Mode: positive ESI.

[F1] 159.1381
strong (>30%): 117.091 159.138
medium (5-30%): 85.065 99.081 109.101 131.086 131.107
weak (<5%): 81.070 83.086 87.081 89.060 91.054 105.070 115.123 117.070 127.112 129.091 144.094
Ion C9H19O2+, likely [M+H]+ of C9H18O2; structure open. Eluted at 611 s.
Peak formulas, by exact mass: 81.070: C6H9+ (loss of C3H10O2) | 83.086: C6H11+ (loss of C3H8O2) | 85.065: C5H9O+ (loss of C4H10O) | 87.081: C5H11O+ (loss of C4H8O) | 99.081: C6H11O+ (loss of C3H8O) | 109.101: C8H13+ (loss of CH6O2) | 117.091: C6H13O2+ (loss of C3H6) | 127.112: C8H15O+ (loss of CH4O) | 129.091: C7H13O2+ (loss of C2H6) | 131.107: C7H15O2+ (loss of C2H4) | 159.138: C9H19O2+ (precursor)

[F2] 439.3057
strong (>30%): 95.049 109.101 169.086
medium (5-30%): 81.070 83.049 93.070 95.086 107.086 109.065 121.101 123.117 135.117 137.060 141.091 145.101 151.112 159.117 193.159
The ion is C25H43O6+. Eluted at 621 s.
Peak formulas, by exact mass: 81.070: C6H9+ | 83.049: C5H7O+ | 93.070: C7H9+ | 95.049: C6H7O+ | 95.086: C7H11+ | 107.086: C8H11+ | 109.065: C7H9O+ | 109.101: C8H13+ | 121.101: C9H13+ | 123.117: C9H15+ | 135.117: C10H15+ | 137.060: C8H9O2+ | 141.091: C8H13O2+ | 145.101: C11H13+ | 151.112: C10H15O+ | 159.117: C12H15+ | 169.086: C9H13O3+ | 193.159: C13H21O+

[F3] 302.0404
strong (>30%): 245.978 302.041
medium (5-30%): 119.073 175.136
Level 4: C16H12ClNOS | [M+H]+. Eluted at 639 s.
Peak formulas, by exact mass: 119.073: C8H9N+• | 302.041: C16H13ClNOS+ (precursor)

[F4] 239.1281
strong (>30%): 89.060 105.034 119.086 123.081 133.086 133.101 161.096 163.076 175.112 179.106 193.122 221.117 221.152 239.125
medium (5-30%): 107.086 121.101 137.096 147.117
Unknown. Eluted at 826 s.

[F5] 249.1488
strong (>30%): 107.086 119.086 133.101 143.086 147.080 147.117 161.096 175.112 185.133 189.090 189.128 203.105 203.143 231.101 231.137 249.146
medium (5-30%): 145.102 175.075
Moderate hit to parthenolide, C=C1C(=O)OC2C1CCC(C)=CCCC1(C)OC21; C15H20O3 as [M+H]+. The formula is firmer than the structure. Could also be Damsin (C=C1C(=O)OC2C1CCC(C)C1CCC(=O)C12C). Eluted at 847 s.
Peak formulas, by exact mass: 107.086: C8H11+ (loss of C7H10O3) | 119.086: C9H11+ (loss of C6H10O3) | 133.101: C10H13+ (loss of C5H8O3) | 143.086: C11H11+ (loss of C4H10O3) | 145.102: C11H13+ (loss of C4H8O3) | 147.080: C10H11O+ (loss of C5H10O2) | 147.117: C11H15+ (loss of C4H6O3) | 161.096: C11H13O+ (loss of C4H8O2) | 175.075: C11H11O2+ (loss of C4H10O) | 175.112: C12H15O+ (loss of C3H6O2) | 185.133: C14H17+ (loss of CH2O2 + H2O) | 189.090: C12H13O2+ (loss of C3H8O) | 189.128: C13H17O+ (loss of C2H4O2) | 203.143: C14H19O+ (loss of CH2O2) | 231.137: C15H19O2+ (loss of H2O) | 249.146: C15H21O3+ (precursor)

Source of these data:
Source given for the study: environmental samples
Mass spectrometer: Q Exactive
Study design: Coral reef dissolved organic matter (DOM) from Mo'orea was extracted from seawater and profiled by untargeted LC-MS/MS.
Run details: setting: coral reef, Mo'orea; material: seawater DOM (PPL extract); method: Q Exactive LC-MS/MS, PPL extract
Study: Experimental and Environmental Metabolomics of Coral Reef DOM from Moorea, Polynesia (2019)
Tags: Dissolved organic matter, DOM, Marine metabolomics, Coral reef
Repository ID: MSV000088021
